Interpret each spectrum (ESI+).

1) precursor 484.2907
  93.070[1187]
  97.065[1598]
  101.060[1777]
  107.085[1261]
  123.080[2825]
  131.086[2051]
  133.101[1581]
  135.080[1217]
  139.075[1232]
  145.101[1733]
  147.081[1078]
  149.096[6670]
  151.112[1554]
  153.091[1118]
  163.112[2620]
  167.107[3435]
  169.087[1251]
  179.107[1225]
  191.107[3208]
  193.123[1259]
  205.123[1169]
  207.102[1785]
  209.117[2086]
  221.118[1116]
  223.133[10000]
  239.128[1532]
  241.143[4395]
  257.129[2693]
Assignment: Fragment formulas: 241.143 C13H21O4+, 223.133 C13H19O3+, 149.096 C10H13O+. Likely formula C25H38O8 ([M+NH4]+, ion C25H42NO8+). tR 9.0 min.

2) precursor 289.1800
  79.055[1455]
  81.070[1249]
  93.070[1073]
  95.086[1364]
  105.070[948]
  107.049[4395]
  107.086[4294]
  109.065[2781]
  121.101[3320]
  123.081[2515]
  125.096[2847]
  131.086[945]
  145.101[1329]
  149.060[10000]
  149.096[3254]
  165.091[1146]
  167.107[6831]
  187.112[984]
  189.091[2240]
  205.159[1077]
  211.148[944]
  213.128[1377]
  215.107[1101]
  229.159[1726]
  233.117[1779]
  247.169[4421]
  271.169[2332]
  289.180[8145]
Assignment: Fragment formulas: 247.169 C16H23O2+, 167.107 C10H15O2+, 149.060 C9H9O2+. Composition C18H25O3+; not identified further. tR 9.0 min.

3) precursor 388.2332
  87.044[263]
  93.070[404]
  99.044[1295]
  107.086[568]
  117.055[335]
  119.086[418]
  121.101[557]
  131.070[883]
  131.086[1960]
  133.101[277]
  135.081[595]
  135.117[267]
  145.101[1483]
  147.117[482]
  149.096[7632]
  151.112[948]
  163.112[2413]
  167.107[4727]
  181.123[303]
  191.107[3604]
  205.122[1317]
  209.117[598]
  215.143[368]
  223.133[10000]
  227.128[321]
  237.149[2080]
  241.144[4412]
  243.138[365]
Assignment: Peaks explained: 223.133 C13H19O3+, 167.107 C10H15O2+, 149.096 C10H13O+. Likely formula C19H30O7 ([M+NH4]+, ion C19H34NO7+). tR 9.0 min.

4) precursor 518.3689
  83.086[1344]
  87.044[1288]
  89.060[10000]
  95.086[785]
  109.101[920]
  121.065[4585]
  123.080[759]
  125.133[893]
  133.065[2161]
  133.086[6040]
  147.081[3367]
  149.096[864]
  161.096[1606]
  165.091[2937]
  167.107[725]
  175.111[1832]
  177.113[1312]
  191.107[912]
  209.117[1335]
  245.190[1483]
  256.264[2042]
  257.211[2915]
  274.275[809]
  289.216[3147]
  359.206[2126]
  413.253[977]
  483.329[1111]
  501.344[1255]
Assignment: Peaks explained: 147.081 C10H11O+, 121.065 C8H9O+. Composition C27H52NO8+; not identified further. Class: Benzene and substituted derivatives. tR 9.0 min.

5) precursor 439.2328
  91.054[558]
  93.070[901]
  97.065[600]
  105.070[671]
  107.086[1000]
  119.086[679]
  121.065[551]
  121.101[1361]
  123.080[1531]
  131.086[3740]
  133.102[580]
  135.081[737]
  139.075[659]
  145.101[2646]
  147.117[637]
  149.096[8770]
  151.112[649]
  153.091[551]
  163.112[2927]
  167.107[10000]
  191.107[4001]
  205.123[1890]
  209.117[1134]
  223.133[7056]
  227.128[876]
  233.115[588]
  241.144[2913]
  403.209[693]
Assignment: Peaks explained: 223.133 C13H19O3+, 191.107 C12H15O2+, 167.107 C10H15O2+, 149.096 C10H13O+. Composition C23H35O8+; not identified further. tR 9.0 min.

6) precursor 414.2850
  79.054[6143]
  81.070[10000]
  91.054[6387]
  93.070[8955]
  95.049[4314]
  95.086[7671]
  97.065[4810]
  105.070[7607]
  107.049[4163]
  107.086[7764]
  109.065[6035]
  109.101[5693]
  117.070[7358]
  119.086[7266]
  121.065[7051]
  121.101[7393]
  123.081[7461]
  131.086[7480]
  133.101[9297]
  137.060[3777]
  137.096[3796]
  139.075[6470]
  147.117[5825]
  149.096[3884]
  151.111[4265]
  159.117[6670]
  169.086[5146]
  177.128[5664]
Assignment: Fragment formulas: 107.086 C8H11+, 93.070 C7H9+, 81.070 C6H9+. Likely formula C22H36O6 ([M+NH4]+, ion C22H40NO6+). tR 9.1 min.

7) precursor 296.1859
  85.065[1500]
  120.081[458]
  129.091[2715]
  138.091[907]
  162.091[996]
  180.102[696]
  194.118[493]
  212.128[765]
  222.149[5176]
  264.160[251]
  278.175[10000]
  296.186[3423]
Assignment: Peaks explained: 278.175 C16H24NO3+, 222.149 C13H20NO2+, 162.091 C10H12NO+, 138.091 C8H12NO+, 129.091 C7H13O2+, 85.065 C5H9O+. Likely formula C16H25NO4 ([M+H]+, ion C16H26NO4+). tR 9.1 min.

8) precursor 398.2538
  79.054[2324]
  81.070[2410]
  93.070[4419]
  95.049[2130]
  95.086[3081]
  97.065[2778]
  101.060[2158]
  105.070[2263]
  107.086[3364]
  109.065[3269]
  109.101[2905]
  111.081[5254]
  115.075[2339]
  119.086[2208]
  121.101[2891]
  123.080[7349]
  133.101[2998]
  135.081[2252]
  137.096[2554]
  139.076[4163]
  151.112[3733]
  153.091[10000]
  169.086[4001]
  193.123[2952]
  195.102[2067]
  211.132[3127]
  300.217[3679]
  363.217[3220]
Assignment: Fragment formulas: 169.086 C9H13O3+, 153.091 C9H13O2+, 151.112 C10H15O+, 139.076 C8H11O2+, 111.081 C7H11O+, 93.070 C7H9+. Composition C21H36NO6+; not identified further. tR 9.1 min.

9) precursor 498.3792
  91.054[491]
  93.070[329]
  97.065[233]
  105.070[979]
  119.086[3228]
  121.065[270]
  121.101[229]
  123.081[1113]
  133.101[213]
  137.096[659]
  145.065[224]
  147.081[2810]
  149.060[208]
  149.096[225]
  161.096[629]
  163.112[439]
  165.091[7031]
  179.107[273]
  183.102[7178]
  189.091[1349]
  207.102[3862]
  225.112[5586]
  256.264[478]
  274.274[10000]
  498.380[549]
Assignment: Best ion formula, uncertain: C28H52NO6+. tR 9.1 min.

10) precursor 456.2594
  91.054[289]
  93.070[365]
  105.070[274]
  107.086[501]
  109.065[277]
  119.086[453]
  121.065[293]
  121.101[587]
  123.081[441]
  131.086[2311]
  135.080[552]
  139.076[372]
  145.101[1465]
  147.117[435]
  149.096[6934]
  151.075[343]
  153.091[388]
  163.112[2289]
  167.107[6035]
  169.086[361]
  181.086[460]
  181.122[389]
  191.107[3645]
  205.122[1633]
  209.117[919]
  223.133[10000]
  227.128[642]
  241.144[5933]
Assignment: Fragments: 241.144 C13H21O4+, 223.133 C13H19O3+, 167.107 C10H15O2+, 149.096 C10H13O+. Likely formula C23H34O8 ([M+NH4]+, ion C23H38NO8+). tR 9.1 min.

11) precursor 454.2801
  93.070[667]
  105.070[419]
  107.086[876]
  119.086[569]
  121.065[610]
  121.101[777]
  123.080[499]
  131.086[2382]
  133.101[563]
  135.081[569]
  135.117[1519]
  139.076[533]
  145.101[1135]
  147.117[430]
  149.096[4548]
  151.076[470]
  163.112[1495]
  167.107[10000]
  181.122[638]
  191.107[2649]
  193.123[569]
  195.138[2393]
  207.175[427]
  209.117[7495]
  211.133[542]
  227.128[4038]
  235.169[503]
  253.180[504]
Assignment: Fragment formulas: 209.117 C12H17O3+, 167.107 C10H15O2+, 149.096 C10H13O+. Likely formula C24H36O7 ([M+NH4]+, ion C24H40NO7+). tR 9.1 min.

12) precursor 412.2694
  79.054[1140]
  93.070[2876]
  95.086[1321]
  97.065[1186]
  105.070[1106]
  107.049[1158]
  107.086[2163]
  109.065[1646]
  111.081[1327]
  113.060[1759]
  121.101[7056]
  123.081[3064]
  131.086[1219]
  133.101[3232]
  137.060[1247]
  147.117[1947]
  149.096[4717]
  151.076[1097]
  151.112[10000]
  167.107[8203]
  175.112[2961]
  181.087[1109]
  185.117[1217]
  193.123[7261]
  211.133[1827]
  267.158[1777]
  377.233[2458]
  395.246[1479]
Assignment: Composition C22H38NO6+; not identified further. tR 9.1 min.

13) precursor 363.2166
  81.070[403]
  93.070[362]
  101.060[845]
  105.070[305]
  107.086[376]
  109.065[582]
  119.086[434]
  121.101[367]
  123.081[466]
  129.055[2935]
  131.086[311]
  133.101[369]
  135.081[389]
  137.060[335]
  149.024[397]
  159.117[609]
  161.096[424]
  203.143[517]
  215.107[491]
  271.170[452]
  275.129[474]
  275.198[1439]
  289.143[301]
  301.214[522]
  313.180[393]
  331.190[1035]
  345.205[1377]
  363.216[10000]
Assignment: Fragment formulas: 331.190 C20H27O4+, 129.055 C6H9O3+. Composition C21H31O5+; not identified further. Co-elutes with scan 8, which gives this ion as a fragment: possibly formed in the source. tR 9.1 min.

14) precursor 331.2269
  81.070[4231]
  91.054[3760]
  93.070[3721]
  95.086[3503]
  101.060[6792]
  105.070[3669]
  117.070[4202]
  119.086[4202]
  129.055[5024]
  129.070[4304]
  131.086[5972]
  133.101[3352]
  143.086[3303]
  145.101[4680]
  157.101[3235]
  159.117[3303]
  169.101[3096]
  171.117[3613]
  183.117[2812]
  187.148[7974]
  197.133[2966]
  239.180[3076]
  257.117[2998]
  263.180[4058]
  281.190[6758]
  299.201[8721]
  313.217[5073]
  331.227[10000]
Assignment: Peaks explained: 299.201 C20H27O2+, 187.148 C14H19+, 101.060 C5H9O2+. Composition C21H31O3+; not identified further. tR 9.1 min.

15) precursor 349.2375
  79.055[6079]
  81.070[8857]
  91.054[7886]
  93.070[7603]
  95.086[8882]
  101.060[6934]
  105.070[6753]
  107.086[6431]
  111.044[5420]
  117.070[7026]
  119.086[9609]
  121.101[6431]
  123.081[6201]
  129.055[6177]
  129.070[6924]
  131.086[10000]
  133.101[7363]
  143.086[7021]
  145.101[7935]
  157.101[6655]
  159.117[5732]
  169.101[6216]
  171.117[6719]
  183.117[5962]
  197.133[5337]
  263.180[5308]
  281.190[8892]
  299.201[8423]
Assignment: Assigned ions: 281.190 C20H25O+, 119.086 C9H11+, 95.086 C7H11+, 81.070 C6H9+. Composition C21H33O4+; not identified further. tR 9.1 min.

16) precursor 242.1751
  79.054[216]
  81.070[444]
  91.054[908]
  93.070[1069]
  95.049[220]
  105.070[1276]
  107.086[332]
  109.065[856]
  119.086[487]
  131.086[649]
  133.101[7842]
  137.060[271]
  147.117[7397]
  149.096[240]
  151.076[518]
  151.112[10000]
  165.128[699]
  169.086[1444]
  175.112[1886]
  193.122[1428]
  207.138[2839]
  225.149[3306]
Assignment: Peaks explained: 151.112 C10H15O+, 147.117 C11H15+. Composition C13H24NO3+; not identified further. tR 9.1 min.

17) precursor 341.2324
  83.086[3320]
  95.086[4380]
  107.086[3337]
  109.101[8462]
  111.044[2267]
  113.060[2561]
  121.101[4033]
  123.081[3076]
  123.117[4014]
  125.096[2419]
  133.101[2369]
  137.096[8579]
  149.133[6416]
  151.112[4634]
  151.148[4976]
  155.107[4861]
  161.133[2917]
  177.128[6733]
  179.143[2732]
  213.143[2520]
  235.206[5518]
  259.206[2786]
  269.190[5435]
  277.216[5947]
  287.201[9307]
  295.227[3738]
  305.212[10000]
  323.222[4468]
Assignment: Peaks explained: 305.212 C19H29O3+, 287.201 C19H27O2+, 177.128 C12H17O+, 149.133 C11H17+, 137.096 C9H13O+, 109.101 C8H13+. Composition C19H33O5+; not identified further. tR 9.2 min.

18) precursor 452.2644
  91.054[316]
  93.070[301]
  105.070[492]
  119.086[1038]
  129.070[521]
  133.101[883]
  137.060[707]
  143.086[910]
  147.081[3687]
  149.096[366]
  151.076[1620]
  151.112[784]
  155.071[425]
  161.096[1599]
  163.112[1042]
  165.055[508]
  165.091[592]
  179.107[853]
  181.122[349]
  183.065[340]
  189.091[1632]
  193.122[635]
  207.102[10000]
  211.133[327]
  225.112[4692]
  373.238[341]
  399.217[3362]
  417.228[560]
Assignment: Fragment formulas: 225.112 C12H17O4+, 207.102 C12H15O3+, 147.081 C10H11O+. Likely formula C24H34O7 ([M+NH4]+, ion C24H38NO7+). tR 9.2 min.

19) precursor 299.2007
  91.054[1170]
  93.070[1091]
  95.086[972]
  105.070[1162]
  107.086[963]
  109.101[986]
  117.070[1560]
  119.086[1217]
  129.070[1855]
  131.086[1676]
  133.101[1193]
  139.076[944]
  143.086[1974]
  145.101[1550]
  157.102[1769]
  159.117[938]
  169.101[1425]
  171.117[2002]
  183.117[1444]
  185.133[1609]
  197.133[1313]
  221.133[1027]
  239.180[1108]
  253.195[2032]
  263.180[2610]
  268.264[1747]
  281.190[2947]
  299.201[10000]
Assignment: Fragments: 281.190 C20H25O+, 263.180 C20H23+, 253.195 C19H25+, 171.117 C13H15+. Composition C20H27O2+; not identified further. Co-elutes with scan 14, which gives this ion as a fragment: possibly formed in the source. tR 9.2 min.

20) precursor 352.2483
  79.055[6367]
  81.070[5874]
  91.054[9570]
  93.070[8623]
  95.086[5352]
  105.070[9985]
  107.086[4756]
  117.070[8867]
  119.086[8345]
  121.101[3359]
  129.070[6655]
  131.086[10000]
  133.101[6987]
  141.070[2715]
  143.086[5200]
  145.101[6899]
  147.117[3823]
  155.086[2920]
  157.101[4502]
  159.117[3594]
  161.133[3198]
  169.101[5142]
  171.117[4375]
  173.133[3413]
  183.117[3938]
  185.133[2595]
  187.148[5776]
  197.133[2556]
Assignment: Assigned ions: 105.070 C8H9+, 91.054 C7H7+. Likely formula C20H30O4 ([M+NH4]+, ion C20H34NO4+). tR 9.2 min.

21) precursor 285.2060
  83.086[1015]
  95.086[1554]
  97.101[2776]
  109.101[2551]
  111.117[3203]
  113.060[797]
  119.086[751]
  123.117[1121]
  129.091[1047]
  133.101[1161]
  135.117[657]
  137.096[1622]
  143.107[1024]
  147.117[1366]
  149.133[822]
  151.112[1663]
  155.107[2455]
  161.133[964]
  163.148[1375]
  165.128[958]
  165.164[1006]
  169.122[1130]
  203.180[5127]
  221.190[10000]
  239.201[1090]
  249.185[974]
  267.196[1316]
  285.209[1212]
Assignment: Fragments: 221.190 C15H25O+, 203.180 C15H23+, 155.107 C9H15O2+, 111.117 C8H15+, 109.101 C8H13+, 97.101 C7H13+. Composition C16H29O4+; not identified further. tR 9.2 min.

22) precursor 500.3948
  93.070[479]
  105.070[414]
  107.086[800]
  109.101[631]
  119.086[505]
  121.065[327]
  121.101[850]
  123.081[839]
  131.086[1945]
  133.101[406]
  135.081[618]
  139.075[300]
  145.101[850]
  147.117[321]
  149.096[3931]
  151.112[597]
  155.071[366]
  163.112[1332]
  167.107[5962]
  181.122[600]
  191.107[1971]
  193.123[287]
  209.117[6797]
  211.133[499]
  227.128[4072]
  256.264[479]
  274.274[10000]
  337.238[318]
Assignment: Peaks explained: 274.274 C16H36NO2+, 227.128 C12H19O4+, 209.117 C12H17O3+, 191.107 C12H15O2+, 167.107 C10H15O2+, 149.096 C10H13O+. Composition C28H54NO6+; not identified further. tR 9.2 min.

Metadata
Organism: Pseudo-nitzschia cuspidata
Mass spectrometer: Q Exactive
Sample: treatment: jasmonic acid; method: Q Exactive
Data set: 220420 PcuspJA EnvMetabOrbi
Keywords: Ocean
MassIVE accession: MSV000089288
